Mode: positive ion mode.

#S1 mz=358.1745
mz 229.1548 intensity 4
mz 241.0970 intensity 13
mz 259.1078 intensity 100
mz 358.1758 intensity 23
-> Not annotated. Eluted at 3.2 min.

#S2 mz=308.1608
mz 86.0971 intensity 5 [C5H12N+]
mz 120.0811 intensity 6 [C8H10N+]
mz 123.0919 intensity 8 [C7H11N2+]
mz 148.0760 intensity 3
mz 179.1178 intensity 5 [C10H15N2O+]
mz 194.0930 intensity 15 [C9H12N3O2+]
mz 209.1286 intensity 4
mz 216.1021 intensity 13 [C13H14NO2+ (C2H8N2O2 lost)]
mz 234.1128 intensity 3
mz 262.1109 intensity 14
mz 262.1551 intensity 100 [C14H20N3O2+ (CH2O2 lost)]
mz 263.2119 intensity 9
mz 308.1608 intensity 21 [C15H22N3O4+ precursor]
-> Ion C15H22N3O4+, likely [M+H]+ of C15H21N3O4; structure open. Estimated probability 0.72. Eluted at 3.4 min.

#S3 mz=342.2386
mz 86.0970 intensity 17 [C5H12N+]
mz 116.0709 intensity 8
mz 173.0923 intensity 3
mz 183.1493 intensity 24 [C10H19N2O+]
mz 197.1649 intensity 4
mz 211.1441 intensity 13 [C11H19N2O2+]
mz 229.1548 intensity 100 [C11H21N2O3+]
mz 342.2386 intensity 16 [C17H32N3O4+ precursor]
-> C17H31N3O4, [M+H]+: diprotin A or an isomer (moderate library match). C(=O)(NC(C(=O)O)C(C)CC)C1CCCN1C(=O)C(N)C(C)CC. Class: Organic acids and derivatives > Carboxylic acids and derivatives. Eluted at 3.3 min.

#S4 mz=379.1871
mz 86.0970 intensity 26 [C5H12N+]
mz 132.1020 intensity 6 [C6H14NO2+]
mz 157.0648 intensity 4
mz 184.0759 intensity 5 [C12H10NO+]
mz 185.0598 intensity 17 [C12H9O2+]
mz 202.0863 intensity 7 [C12H12NO2+]
mz 219.1128 intensity 3
mz 248.0916 intensity 4
mz 260.0919 intensity 3
mz 287.1754 intensity 29 [C17H23N2O2+ (C2H4O4 lost)]
mz 316.1542 intensity 6 [C18H22NO4+ (CH5NO2 lost)]
mz 333.1809 intensity 100 [C18H25N2O4+ (CH2O2 lost)]
mz 379.1857 intensity 29 [C19H27N2O6+ precursor]
-> Ion C19H27N2O6+, likely [M+H]+ of C19H26N2O6; structure open. Estimated probability 0.77. Eluted at 3.3 min.

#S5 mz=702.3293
mz 86.0607 intensity 5 [C4H8NO+]
mz 86.0971 intensity 100 [C5H12N+]
mz 127.0505 intensity 12 [C5H7N2O2+]
mz 132.0657 intensity 28 [C5H10NO3+]
mz 143.1180 intensity 8 [C7H15N2O+]
mz 145.0609 intensity 8 [C5H9N2O3+]
mz 171.1129 intensity 4 [C8H15N2O2+]
mz 173.0560 intensity 11 [C6H9N2O4+]
mz 197.1287 intensity 4 [C10H17N2O2+]
mz 240.1343 intensity 13 [C11H18N3O3+]
mz 241.1184 intensity 22 [C11H17N2O4+]
mz 245.1497 intensity 5 [C11H21N2O4+]
mz 258.1450 intensity 19 [C11H20N3O4+]
mz 268.1290 intensity 4 [C12H18N3O4+]
mz 286.1398 intensity 20 [C12H20N3O5+]
mz 308.1970 intensity 8 [C16H26N3O3+]
mz 353.2184 intensity 4
mz 354.2027 intensity 6
mz 412.1827 intensity 5
mz 458.1880 intensity 14
mz 496.2411 intensity 5
mz 507.2572 intensity 8
mz 525.2671 intensity 10
mz 535.2516 intensity 4
mz 543.2779 intensity 14
mz 553.2628 intensity 7
mz 571.2726 intensity 15 [C24H39N6O10+]
mz 702.3323 intensity 4 [C29H48N7O13+ precursor]
-> Ion C29H48N7O13+, likely [M+H]+ of C29H47N7O13; structure open. Class: Carboxylic acids and derivatives. Estimated probability 0.97. Eluted at 3.2 min.

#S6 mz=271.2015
mz 86.0970 intensity 20 [C5H12N+]
mz 102.0554 intensity 7 [C4H8NO2+]
mz 112.0760 intensity 75 [C6H10NO+]
mz 112.1123 intensity 29 [C7H14N+]
mz 116.0708 intensity 5 [C5H10NO2+]
mz 130.1227 intensity 5 [C7H16NO+]
mz 140.0706 intensity 47 [C7H10NO2+]
mz 154.0862 intensity 8 [C8H12NO2+]
mz 158.1175 intensity 100 [C8H16NO2+]
mz 225.1961 intensity 4
mz 271.2020 intensity 11 [C14H27N2O3+ precursor]
-> Ion C14H27N2O3+, likely [M+H]+ of C14H26N2O3; structure open. Class: Carboxylic acids and derivatives. Estimated probability 0.99. Eluted at 3.3 min.
Ranked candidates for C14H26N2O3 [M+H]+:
CC(C)CC(NC(C)C(=O)NC1CCCC1)C(=O)O 0.43
CC(C)CC(NC(C)C(=O)N1CCCCC1)C(=O)O 0.07
none of these 0.50

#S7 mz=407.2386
mz 84.0814 intensity 7 [C5H10N+]
mz 85.0291 intensity 3
mz 86.0970 intensity 44 [C5H12N+]
mz 120.0811 intensity 4
mz 128.1072 intensity 100 [C7H14NO+]
mz 132.1021 intensity 5 [C6H14NO2+]
mz 164.1071 intensity 11 [C10H14NO+]
mz 174.1126 intensity 6 [C8H16NO3+]
mz 197.1286 intensity 13 [C10H17N2O2+]
mz 210.1125 intensity 7 [C11H16NO3+]
mz 211.1442 intensity 18 [C11H19N2O2+]
mz 212.1282 intensity 6 [C11H18NO3+]
mz 230.1393 intensity 11 [C11H20NO4+]
mz 241.1912 intensity 7 [C13H25N2O2+]
mz 245.1861 intensity 19 [C12H25N2O3+]
mz 258.1338 intensity 3
mz 269.1859 intensity 3
mz 287.1966 intensity 57 [C14H27N2O4+]
mz 323.1967 intensity 35 [C17H27N2O4+ (CH8O4 lost)]
mz 353.2072 intensity 7 [C18H29N2O5+ (3 H2O lost)]
mz 371.2178 intensity 11 [C18H31N2O6+ (2 H2O lost)]
mz 389.2272 intensity 4 [C18H33N2O7+ (H2O lost)]
mz 407.2341 intensity 7
-> Ion C18H35N2O8+, likely [M+H]+ of C18H34N2O8; structure open. Estimated probability 0.93. Eluted at 3.2 min.

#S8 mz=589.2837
mz 86.0970 intensity 100 [C5H12N+]
mz 127.0504 intensity 13 [C5H7N2O2+]
mz 132.1021 intensity 21 [C6H14NO2+]
mz 143.1180 intensity 10 [C7H15N2O+]
mz 145.0608 intensity 15 [C5H9N2O3+]
mz 173.0558 intensity 20 [C6H9N2O4+]
mz 189.1234 intensity 8 [C8H17N2O3+]
mz 240.1343 intensity 28 [C11H18N3O3+]
mz 241.1184 intensity 5 [C11H17N2O4+]
mz 258.1449 intensity 13 [C11H20N3O4+]
mz 268.1292 intensity 7 [C12H18N3O4+]
mz 286.1397 intensity 18 [C12H20N3O5+]
mz 304.1504 intensity 36 [C12H22N3O6+]
mz 401.1671 intensity 3
mz 417.2340 intensity 6
mz 458.1883 intensity 5 [C18H28N5O9+]
mz 571.2723 intensity 6 [C24H39N6O10+ (H2O lost)]
mz 589.2825 intensity 10 [C24H41N6O11+ precursor]
-> Ion C24H41N6O11+, likely [M+H]+ of C24H40N6O11; structure open. Estimated probability 0.96. Eluted at 3.4 min.

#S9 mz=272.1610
mz 84.0814 intensity 4
mz 86.0970 intensity 27 [C5H12N+]
mz 112.0760 intensity 19 [C6H10NO+]
mz 112.1124 intensity 5 [C7H14N+]
mz 113.0714 intensity 98 [C5H9N2O+]
mz 113.1158 intensity 3
mz 116.0709 intensity 31 [C5H10NO2+]
mz 125.0711 intensity 5 [C6H9N2O+]
mz 129.1024 intensity 9 [C6H13N2O+]
mz 132.1022 intensity 3
mz 140.0707 intensity 10 [C7H10NO2+]
mz 141.0657 intensity 100 [C6H9N2O2+]
mz 149.0711 intensity 3
mz 154.0864 intensity 10 [C8H12NO2+]
mz 155.0899 intensity 14
mz 156.0767 intensity 4 [C6H10N3O2+]
mz 158.1177 intensity 9 [C8H16NO2+]
mz 159.1213 intensity 11
mz 165.0885 intensity 6
mz 166.0929 intensity 8
mz 177.0659 intensity 3
mz 208.0970 intensity 6 [C11H14NO3+ (CH8N2O lost)]
mz 209.1286 intensity 39 [C11H17N2O2+ (CH5NO2 lost)]
mz 226.1551 intensity 6 [C11H20N3O2+ (CH2O2 lost)]
mz 229.1547 intensity 50 [C11H21N2O3+ (HNCO lost)]
mz 231.1703 intensity 5
mz 254.1510 intensity 3
mz 255.1339 intensity 7 [C12H19N2O4+ (NH3 lost)]
-> Ion C12H22N3O4+, likely [M+H]+ of C12H21N3O4; structure open. Class: Carboxylic acids and derivatives. Estimated probability 0.99. Eluted at 3.4 min.

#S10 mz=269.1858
mz 84.0814 intensity 5 [C5H10N+]
mz 86.0970 intensity 9 [C5H12N+]
mz 95.0860 intensity 3
mz 110.0968 intensity 100 [C7H12N+]
mz 112.1124 intensity 43 [C7H14N+]
mz 125.1074 intensity 4 [C7H13N2+]
mz 126.1153 intensity 4
mz 128.1072 intensity 4
mz 138.0914 intensity 7 [C8H12NO+]
mz 139.1230 intensity 10 [C8H15N2+]
mz 156.1020 intensity 5 [C8H14NO2+]
mz 180.1383 intensity 16 [C11H18NO+ (C3H7NO2 lost)]
mz 182.1177 intensity 6 [C10H16NO2+ (C4H9NO lost)]
mz 195.1857 intensity 40 [C12H23N2+ (C2H2O3 lost)]
mz 206.1540 intensity 9 [C13H20NO+ (CH5NO2 lost)]
mz 223.1443 intensity 4
mz 223.1805 intensity 59 [C13H23N2O+ (CH2O2 lost)]
mz 224.1645 intensity 8 [C13H22NO2+ (CH3NO lost)]
mz 226.1437 intensity 8 [C12H20NO3+ (C2H5N lost)]
mz 228.1425 intensity 6
mz 241.1911 intensity 56 [C13H25N2O2+ (CO lost)]
mz 252.1230 intensity 3
mz 252.1593 intensity 14 [C14H22NO3+ (NH3 lost)]
mz 269.1860 intensity 79 [C14H25N2O3+ precursor]
-> Ion formula C14H25N2O3+; adduct and structure open. Class: Carboxylic acids and derivatives. Estimated probability 0.98. Eluted at 3.2 min.

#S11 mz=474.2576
mz 86.0970 intensity 100 [C5H12N+]
mz 127.0504 intensity 20 [C5H7N2O2+]
mz 132.1021 intensity 47 [C6H14NO2+]
mz 143.1180 intensity 91 [C7H15N2O+]
mz 145.0608 intensity 31 [C5H9N2O3+]
mz 171.1128 intensity 27 [C8H15N2O2+]
mz 173.0558 intensity 31 [C6H9N2O4+]
mz 189.1234 intensity 18 [C8H17N2O3+]
mz 191.0663 intensity 4 [C6H11N2O5+]
mz 211.1804 intensity 5 [C12H23N2O+]
mz 240.1343 intensity 41 [C11H18N3O3+]
mz 258.1448 intensity 8 [C11H20N3O4+]
mz 268.1292 intensity 10 [C12H18N3O4+]
mz 286.1397 intensity 26 [C12H20N3O5+]
mz 304.1502 intensity 61 [C12H22N3O6+]
mz 315.1669 intensity 3
mz 343.1613 intensity 6 [C14H23N4O6+]
mz 410.2419 intensity 3
mz 456.2495 intensity 6
mz 474.2616 intensity 8 [C20H36N5O8+ precursor]
-> Ion C20H36N5O8+, likely [M+H]+ of C20H35N5O8; structure open. Estimated probability 0.99. Eluted at 3.0 min.

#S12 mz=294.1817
mz 163.0866 intensity 9 [C9H11N2O+]
mz 181.0972 intensity 100 [C9H13N2O2+]
mz 248.1758 intensity 12 [C14H22N3O+ (CH2O2 lost)]
mz 277.1548 intensity 5 [C15H21N2O3+ (NH3 lost)]
mz 294.1813 intensity 31 [C15H24N3O3+ precursor]
-> Ion formula C15H24N3O3+; adduct and structure open. Class: Carboxylic acids and derivatives. Estimated probability 0.98. Eluted at 3.1 min.

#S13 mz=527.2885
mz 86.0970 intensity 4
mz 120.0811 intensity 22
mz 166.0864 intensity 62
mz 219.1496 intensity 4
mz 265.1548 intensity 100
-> No annotation. Eluted at 3.1 min.

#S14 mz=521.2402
mz 86.0606 intensity 16 [C4H8NO+]
mz 120.0811 intensity 34 [C8H10N+]
mz 187.1230 intensity 8 [C12H15N2+]
mz 215.1180 intensity 16 [C13H15N2O+]
mz 233.1285 intensity 7 [C13H17N2O2+]
mz 261.1234 intensity 100 [C14H17N2O3+]
-> Ion formula C28H33N4O6+; adduct and structure open. Class: Carboxylic acids and derivatives. Estimated probability 1.00. Eluted at 3.0 min.

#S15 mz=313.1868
mz 84.0804 intensity 2 [C5H10N+]
mz 86.0960 intensity 3 [C5H12N+]
mz 140.0707 intensity 19 [C7H10NO2+]
mz 207.1493 intensity 5 [C12H19N2O+]
mz 208.1333 intensity 34 [C12H18NO2+]
mz 224.1280 intensity 2 [C12H18NO3+ (C2H7N3O lost)]
mz 250.1551 intensity 7 [C13H20N3O2+ (CH5NO2 lost)]
mz 253.1548 intensity 1
mz 254.1387 intensity 38 [C13H20NO4+ (CH5N3 lost)]
mz 267.1706 intensity 2
mz 271.1651 intensity 3 [C13H23N2O4+ (CH2N2 lost)]
mz 278.1500 intensity 1
mz 295.1794 intensity 5
mz 295.2054 intensity 2
mz 313.1870 intensity 100 [C14H25N4O4+ precursor]
-> Ion C14H25N4O4+, likely [M+H]+ of C14H24N4O4; structure open. Class: Carboxylic acids and derivatives. Estimated probability 0.87. Eluted at 3.0 min.

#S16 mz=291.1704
mz 98.0969 intensity 23 [C6H12N+]
mz 120.0810 intensity 8 [C8H10N+]
mz 146.0964 intensity 41 [C10H12N+]
mz 160.0506 intensity 7
mz 192.1019 intensity 100 [C11H14NO2+ (C5H9NO lost)]
mz 291.1711 intensity 16 [C16H23N2O3+ precursor]
-> Ion C16H23N2O3+, likely [M+H]+ of C16H22N2O3; structure open. Estimated probability 0.89. Eluted at 3.3 min.

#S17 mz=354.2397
mz 84.0814 intensity 32 [C5H10N+]
mz 86.0970 intensity 37 [C5H12N+]
mz 98.0969 intensity 50 [C6H12N+]
mz 100.0762 intensity 3
mz 144.1020 intensity 3
mz 167.1544 intensity 100 [C10H19N2+]
mz 180.1384 intensity 17 [C11H18NO+]
mz 195.1494 intensity 70 [C11H19N2O+]
mz 223.1442 intensity 71 [C12H19N2O2+]
mz 257.1860 intensity 18 [C13H25N2O3+ (C5H7NO lost)]
mz 354.2411 intensity 29 [C18H32N3O4+ precursor]
-> Ion C18H32N3O4+, likely [M+H]+ of C18H31N3O4; structure open. Class: Carboxylic acids and derivatives. Estimated probability 0.91. Eluted at 3.1 min.

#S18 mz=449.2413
mz 86.0606 intensity 100 [C4H8NO+]
mz 86.0970 intensity 9 [C5H12N+]
mz 114.0553 intensity 5 [C5H8NO2+]
mz 120.0810 intensity 50 [C8H10N+]
mz 132.1020 intensity 6 [C6H14NO2+]
mz 142.0498 intensity 3
mz 143.0816 intensity 26 [C6H11N2O2+]
mz 143.1179 intensity 6 [C7H15N2O+]
mz 171.0764 intensity 50 [C7H11N2O3+]
mz 189.0873 intensity 6 [C7H13N2O4+]
mz 189.1234 intensity 17 [C8H17N2O3+]
mz 233.1285 intensity 23 [C13H17N2O2+]
mz 261.1233 intensity 24 [C14H17N2O3+]
mz 284.1604 intensity 3
mz 302.1711 intensity 100 [C13H24N3O5+]
mz 318.1449 intensity 5 [C16H20N3O4+]
mz 449.2400 intensity 47 [C22H33N4O6+ precursor]
-> Ion C22H33N4O6+, likely [M+H]+ of C22H32N4O6; structure open. Class: Carboxylic acids and derivatives. Estimated probability 1.00. Eluted at 3.2 min.

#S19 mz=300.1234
mz 85.0290 intensity 14 [C4H5O2+]
mz 170.0965 intensity 65 [C12H12N+]
mz 300.1230 intensity 100 [C17H18NO4+ precursor]
-> Ion formula C17H18NO4+; adduct and structure open. Estimated probability 0.99. Eluted at 3.1 min.
Ranked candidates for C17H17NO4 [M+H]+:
2-(N-phenylanilino)pentanedioic acid, O=C(O)CCC(C(=O)O)N(c1ccccc1)c1ccccc1 0.10
none of these 0.90

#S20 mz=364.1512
mz 86.0607 intensity 20 [C4H8NO+]
mz 120.0811 intensity 64 [C8H10N+]
mz 132.0657 intensity 100 [C5H10NO3+]
mz 181.1420 intensity 4
mz 205.0960 intensity 3
-> Ion C17H22N3O6+, likely [M+H]+ of C17H21N3O6; structure open. Class: Carboxylic acids and derivatives. Estimated probability 0.94. Eluted at 3.0 min.
Ranked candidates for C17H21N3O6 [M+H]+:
O=CNCC(=O)NC(Cc1ccccc1)C(=O)N1CC(O)CC1C(=O)O (in silico) 0.14
O=CNC(Cc1ccccc1)C(=O)NCC(=O)N1CC(O)CC1C(=O)O (in silico) 0.03
none of these 0.83

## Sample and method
Organism: Alteromonas
MS platform: Q Exactive
Preparation in this study: Culture extracts, PPL solid-phase extraction, with or without acidification to pH 2; Q Exactive DDA-MS/MS, native ESI with or without post-column iron addition.
Method: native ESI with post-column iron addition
Extract: PPL SPE, not acidified
Genotype: wild type
Medium: iron-supplemented medium
Data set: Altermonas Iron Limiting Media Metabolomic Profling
